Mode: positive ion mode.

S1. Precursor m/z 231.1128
strong (>30%): 143.0729 [C10H9N+•] 158.0961 [C11H12N+ (C2H3NO2 lost)] 168.0811 [C12H10N+ (CH5NO2 lost)]
medium (5-30%): 110.0709 118.0657 [C8H8N+] 130.0654 [C9H8N+ indolylmethyl (quinolinium)] 144.0781 146.0598 [C9H8NO+ (C4H7NO lost)] 154.0649 [C11H8N+ (C2H7NO2 lost)] 156.0805 [C11H10N+ (C2H5NO2 lost)] 157.0869 159.0987
weak (<5%): 86.0977 117.0632 169.0836
Assignment: Putatively Tetrahydroharman-3-carboxylic acid (C13H14N2O2, [M+H]+): CC1NC(C(=O)O)Cc2c1[nH]c1ccccc21. RT 2.4 min.

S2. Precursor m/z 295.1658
strong (>30%): 136.0758 [C8H10NO+]
medium (5-30%): 91.0547 [C7H7+] 119.0491 [C8H7O+] 137.0787 206.1182
Assignment: [M+H]+, C15H22N2O4, CC(C)CC(NC(=O)C(N)Cc1ccc(O)cc1)C(=O)O, H-Tyr-Leu-OH [level 2] Ambiguous: H-Tyr-Ile-OH (CCC(C)C(NC(=O)C(N)Cc1ccc(O)cc1)C(=O)O) fits too. RT 2.5 min.

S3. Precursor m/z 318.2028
strong (>30%): 86.0968 [C5H12N+] 173.1284 [C8H17N2O2+]
medium (5-30%): 72.0816 [C4H10N+] 110.0721 [C5H8N3+] 128.1072 [C7H14NO+] 171.1495 [C9H19N2O+] 174.1321
weak (<5%): 151.1237 [C9H15N2+] 278.2222
Assignment: Ion C14H28N3O5+, likely [M+H]+ of C14H27N3O5; structure open. Estimated probability 0.95. RT 2.6 min.
Chance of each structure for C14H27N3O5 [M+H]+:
  Ser-Leu-Val, CC(C)CC(NC(=O)C(N)CO)C(=O)NC(C(=O)O)C(C)C: 0.19
  Ser-Ile-Val, CCC(C)C(NC(=O)C(N)CO)C(=O)NC(C(=O)O)C(C)C: 0.11
  other: 0.70

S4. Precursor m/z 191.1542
strong (>30%): 191.1542 [C12H19N2+ (precursor)]
medium (5-30%): 149.1077 [C9H13N2+ (C3H6 lost)] 150.1142 [C9H14N2+•]
weak (<5%): 109.0763 [C6H9N2+ (C6H10 lost)] 121.0770 [C7H9N2+ (C5H10 lost)] 135.0919 [C8H11N2+ (C4H8 lost)] 137.1077 [C8H13N2+ (C4H6 lost)] 148.0987 161.1066 [C10H13N2+ (C2H6 lost)] 163.1226 [C10H15N2+ (C2H4 lost)] 176.1305
Assignment: Ion C12H19N2+, likely [M+H]+ of C12H18N2; structure open. Estimated probability 0.71. RT 2.6 min.

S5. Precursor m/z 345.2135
strong (>30%): 72.0813 [C4H10N+] 86.0967 [C5H12N+] 127.0866 [C6H11N2O+] 141.1021 [C7H13N2O+] 152.0707 [C8H10NO2+] 155.1184 [C8H15N2O+] 169.0968 [C8H13N2O2+] 186.1238 [C8H16N3O2+] 200.1388 [C9H18N3O2+]
medium (5-30%): 70.0660 [C4H8N+] 87.0557 [C3H7N2O+] 88.0402 [C3H6NO2+] 96.0822 98.0242 [C4H4NO2+] 99.0921 [C5H11N2+] 110.0244 [C5H4NO2+] 110.0717 [C5H8N3+] 115.0511 [C4H7N2O2+] 120.0816 124.0758 [C7H10NO+] 129.1015 [C6H13N2O+] 130.0863 [C6H12NO2+] 132.1017 [C6H14NO2+] 138.0915 [C8H12NO+] 142.1036 156.1013 [C8H14NO2+] 157.0980 [C7H13N2O2+] 166.0863 [C9H12NO2+] 183.1129 [C9H15N2O2+] 201.1232 [C9H17N2O3+] 215.1404 [C10H19N2O3+] 231.1676 241.1550 [C12H21N2O3+] 265.1548 [C14H21N2O3+ (CH8N2O2 lost)] 311.1611 329.1153
Assignment: Ion C15H29N4O5+, likely [M+H]+ of C15H28N4O5; structure open. Estimated probability 1.00. RT 2.7 min.
Chance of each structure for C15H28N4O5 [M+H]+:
  Asn-Val-Leu, CC(C)CC(NC(=O)C(NC(=O)C(N)CC(N)=O)C(C)C)C(=O)O: 0.19
  Asn-Val-Ile, CCC(C)C(NC(=O)C(NC(=O)C(N)CC(N)=O)C(C)C)C(=O)O: 0.05
  other: 0.76

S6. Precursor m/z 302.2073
strong (>30%): 72.0818 [C4H10N+] 143.1178 [C7H15N2O+]
medium (5-30%): 70.0657 [C4H8N+] 84.0813 [C5H10N+] 86.0970 [C5H12N+] 110.0711 [C5H8N3+] 120.0803 129.1010 130.0846 132.1016 [C6H14NO2+] 136.0767 [C8H10NO+] 144.0793 144.1201 147.1141 156.0773 [C6H10N3O2+] 175.1173 195.0919 285.1234
weak (<5%): 84.0453 [C4H6NO+] 141.1020 [C7H13N2O+] 159.0951 163.1224 [C10H15N2+] 171.1122 [C8H15N2O2+] 196.0959 231.1713 [C11H23N2O3+ (C3H5NO lost)]
Assignment: Ion C14H28N3O4+, likely [M+H]+ of C14H27N3O4; structure open. Estimated probability 0.96. RT 2.7 min.
Chance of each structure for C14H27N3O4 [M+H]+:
  Ala-Val-Leu, CC(C)CC(NC(=O)C(NC(=O)C(C)N)C(C)C)C(=O)O: 0.19
  Ala-Val-Ile, CCC(C)C(NC(=O)C(NC(=O)C(C)N)C(C)C)C(=O)O: 0.11
  other: 0.70

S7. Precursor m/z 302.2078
strong (>30%): 72.0815 [C4H10N+] 143.1179 [C7H15N2O+]
medium (5-30%): 86.0970 [C5H12N+] 110.0710 [C5H8N3+] 132.1026 [C6H14NO2+] 136.0761 [C8H10NO+] 144.1216 156.0765 [C6H10N3O2+] 171.1115 [C8H15N2O2+] 195.0922 231.1689 [C11H23N2O3+ (C3H5NO lost)]
weak (<5%): 84.0805 [C5H10N+] 120.0815 147.1127 [C6H15N2O2+]
Assignment: Ion C14H28N3O4+, likely [M+H]+ of C14H27N3O4; structure open. Estimated probability 0.97. RT 2.7 min.
Chance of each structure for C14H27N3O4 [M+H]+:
  Ala-Val-Leu, CC(C)CC(NC(=O)C(NC(=O)C(C)N)C(C)C)C(=O)O: 0.19
  Ala-Val-Ile, CCC(C)C(NC(=O)C(NC(=O)C(C)N)C(C)C)C(=O)O: 0.11
  other: 0.70

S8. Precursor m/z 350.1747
strong (>30%): 86.0969 [C5H12N+] 173.1283 [C8H17N2O2+] 248.1402 [C13H18N3O2+] 330.1186
medium (5-30%): 70.0660 [C4H8N+] 84.0816 [C5H10N+] 104.0524 [C4H10NS+] 110.0712 [C5H8N3+] 120.0810 127.0864 [C6H11N2O+] 128.1075 [C7H14NO+] 129.1017 [C6H13N2O+] 130.0853 [C6H12NO2+] 132.0452 [C8H6NO+] 133.0311 [C5H9O2S+] 136.0774 146.0602 [C9H8NO+] 150.0577 [C5H12NO2S+] 155.0802 157.0986 175.1190 176.0699 [C10H10NO2+] 187.1444 [C9H19N2O2+] 201.1231 [C9H17N2O3+] 204.1348 [C8H18N3O3+] 207.1160 [C8H19N2O2S+] 244.1080 249.1384 262.1909 263.1398 [C14H19N2O3+ (H9NO2S lost)] 263.1743 272.1747 301.1862 306.2182 331.1237 348.1281
Assignment: Ion C14H28N3O5S+, likely [M+H]+ of C14H27N3O5S; structure open. Estimated probability 0.97. RT 2.7 min.
Chance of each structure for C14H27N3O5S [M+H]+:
  Ser-Leu-Met, CSCCC(NC(=O)C(CC(C)C)NC(=O)C(N)CO)C(=O)O: 0.10
  Leu-Ser-Met, CSCCC(NC(=O)C(CO)NC(=O)C(N)CC(C)C)C(=O)O: 0.05
  Ser-Ile-Met, CCC(C)C(NC(=O)C(N)CO)C(=O)NC(CCSC)C(=O)O: 0.04
  Ile-Ser-Met, CCC(C)C(N)C(=O)NC(CO)C(=O)NC(CCSC)C(=O)O: 0.04
  other: 0.77

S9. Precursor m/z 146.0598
strong (>30%): 128.0495 [C9H6N+ (H2O lost)]
medium (5-30%): 91.0549 [C7H7+ (C2HNO lost)] 117.0578 129.0480 146.0597 [C9H8NO+ (precursor)]
weak (<5%): 101.0382 [C8H5+ (CH3NO lost)]
Assignment: Ion formula C9H8NO+; adduct and structure open. Possibly formed in the source. Estimated probability 1.00. RT 2.8 min.

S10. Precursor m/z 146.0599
strong (>30%): 128.0494 [C9H6N+ (H2O lost)]
medium (5-30%): 91.0551 [C7H7+ (C2HNO lost)] 101.0383 [C8H5+ (CH3NO lost)] 117.0574 118.0650 [C8H8N+ (CO lost)] 129.0484 146.0599 [C9H8NO+ (precursor)]
weak (<5%): 77.0402
Assignment: Ion formula C9H8NO+; adduct and structure open. Possibly formed in the source. Estimated probability 1.00. RT 2.8 min.

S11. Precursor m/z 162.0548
strong (>30%): 116.0495 [C8H6N+ (CH2O2 lost)] 144.0443 [C9H6NO+ (H2O lost)] 162.0548 [C9H8NO2+ (precursor)]
medium (5-30%): 89.0391 [C7H5+ (C2H3NO2 lost)] 117.0527 145.0474
Assignment: Ion C9H8NO2+, likely [M+H]+ of C9H7NO2; structure open. Class: Quinolines and derivatives. Estimated probability 0.99. RT 2.9 min.

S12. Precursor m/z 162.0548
strong (>30%): 116.0494 [C8H6N+ (CH2O2 lost)] 144.0443 [C9H6NO+ (H2O lost)] 162.0547 [C9H8NO2+ (precursor)]
medium (5-30%): 89.0391 [C7H5+ (C2H3NO2 lost)] 117.0527 145.0480
Assignment: Ion C9H8NO2+, likely [M+H]+ of C9H7NO2; structure open. Estimated probability 0.98. RT 2.9 min.
Chance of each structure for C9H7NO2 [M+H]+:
  2,4-Quinolinediol, Oc1cc(O)c2ccccc2n1: 0.11
  2,8-Quinolinediol, O=c1ccc2cccc(O)c2[nH]1: 0.06
  quinoline-2,6-diol, Oc1ccc2nc(O)ccc2c1: 0.04
  7-hydroxy-1H-quinolin-2-one, O=c1ccc2ccc(O)cc2[nH]1: 0.04
  other: 0.75

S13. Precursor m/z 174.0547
strong (>30%): 128.0496 [C9H6N+ (CH2O2 lost)] 132.0440 [C8H6NO+ (C2H2O lost)] 146.0596 [C9H8NO+ (CO lost)]
medium (5-30%): 86.0953 91.0535 [C7H7+ (C3HNO2 lost)] 101.0361 118.0624 129.0497 130.0658 [C9H8N+ (CO2 lost)]
weak (<5%): 104.0104
Assignment: Ion formula C10H8NO2+; adduct and structure open. Estimated probability 1.00. RT 2.9 min.
Chance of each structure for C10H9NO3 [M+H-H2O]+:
  (2-oxo-2,3-dihydro-1H-indol-3-yl)acetic acid, O=C(O)CC1C(O)=Nc2ccccc21: 0.30
  other: 0.70

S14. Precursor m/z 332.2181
strong (>30%): 72.0816 [C4H10N+] 86.0973 [C5H12N+] 171.1491 [C9H19N2O+] 173.1283 [C8H17N2O2+]
medium (5-30%): 110.0712 [C5H8N3+] 120.0814 121.0654 [C8H9O+] 128.1066 [C7H14NO+] 130.0673 132.1016 [C6H14NO2+] 136.0759 [C8H10NO+] 159.0910 [C10H11N2+] 172.1513 174.1312 185.1658 [C10H21N2O+] 199.1441 [C10H19N2O2+] 231.1691 [C11H23N2O3+]
weak (<5%): 73.0839 149.0596 [C9H9O2+] 156.0764 [C6H10N3O2+] 175.0885
Assignment: Ion C15H30N3O5+, likely [M+H]+ of C15H29N3O5; structure open. Estimated probability 0.98. RT 3.1 min.

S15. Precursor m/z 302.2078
strong (>30%): 86.0969 [C5H12N+] 143.1182 [C7H15N2O+]
medium (5-30%): 69.0710 [C5H9+] 87.0995 110.0705 [C5H8N3+] 120.0813 129.1016 [C6H13N2O+] 132.1018 [C6H14NO2+] 171.1117 [C8H15N2O2+] 189.1239 [C8H17N2O3+]
weak (<5%): 84.0804 [C5H10N+]
Assignment: Ion C14H28N3O4+, likely [M+H]+ of C14H27N3O4; structure open. Estimated probability 0.94. RT 3.2 min.
Chance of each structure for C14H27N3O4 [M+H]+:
  Gly-Ile-Ile, CCC(C)C(NC(=O)C(NC(=O)CN)C(C)CC)C(=O)O: 0.17
  Gly-Leu-Ile, CCC(C)C(NC(=O)C(CC(C)C)NC(=O)CN)C(=O)O: 0.05
  Gly-Ile-Leu, CCC(C)C(NC(=O)CN)C(=O)NC(CC(C)C)C(=O)O: 0.04
  other: 0.74

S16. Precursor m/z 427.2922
strong (>30%): 215.1392 [C10H19N2O3+]
medium (5-30%): 70.0661 [C4H8N+] 86.0971 [C5H12N+] 169.1333 [C9H17N2O+] 185.1646 [C10H21N2O+] 216.1420
weak (<5%): 72.0819 [C4H10N+]
Assignment: Ion C21H39N4O5+, likely [M+H]+ of C21H38N4O5; structure open. Estimated probability 0.98. RT 3.3 min.
Chance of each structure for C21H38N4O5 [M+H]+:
  CC(C)CC(NC(=O)C(N)C(C)C)C(=O)N1CCCC1C(=O)NC(C(=O)O)C(C)C: 0.15
  CCC(C)C(NC(=O)C(N)C(C)C)C(=O)N1CCCC1C(=O)NC(C(=O)O)C(C)C (in silico): 0.07
  other: 0.78

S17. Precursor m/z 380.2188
strong (>30%): 187.1441 [C9H19N2O2+]
medium (5-30%): 86.0970 [C5H12N+] 101.0710 [C4H9N2O+] 120.0806 142.1228 [C8H16NO+] 143.1190 [C7H15N2O+] 188.1469
Assignment: Ion C19H30N3O5+, likely [M+H]+ of C19H29N3O5; structure open. Estimated probability 0.98. RT 3.3 min.
Chance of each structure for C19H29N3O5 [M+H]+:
  Thr-Ile-Phe, CCC(C)C(NC(=O)C(N)C(C)O)C(=O)NC(Cc1ccccc1)C(=O)O: 0.44
  Thr-Leu-Phe, CC(C)CC(NC(=O)C(N)C(C)O)C(=O)NC(Cc1ccccc1)C(=O)O: 0.07
  other: 0.49

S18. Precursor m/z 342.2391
strong (>30%): 229.1543 [C11H21N2O3+]
medium (5-30%): 70.0664 86.0969 [C5H12N+] 183.1485 [C10H19N2O+] 230.1579
Assignment: Neutral formula C17H31N3O4 ([M+H]+); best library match diprotin A, SMILES CCC(C)C(N)C(=O)N1CCCC1C(=O)NC(C(=O)O)C(C)CC. A positional isomer or stereoisomer could give the same spectrum. RT 3.3 min.

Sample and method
Organism: Mus musculus
Acquired on: maXis
Preparation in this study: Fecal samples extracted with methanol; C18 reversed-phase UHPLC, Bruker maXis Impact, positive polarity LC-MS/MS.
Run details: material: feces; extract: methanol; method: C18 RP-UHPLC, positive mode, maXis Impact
Study: SEED Mouse Fecal
Accession: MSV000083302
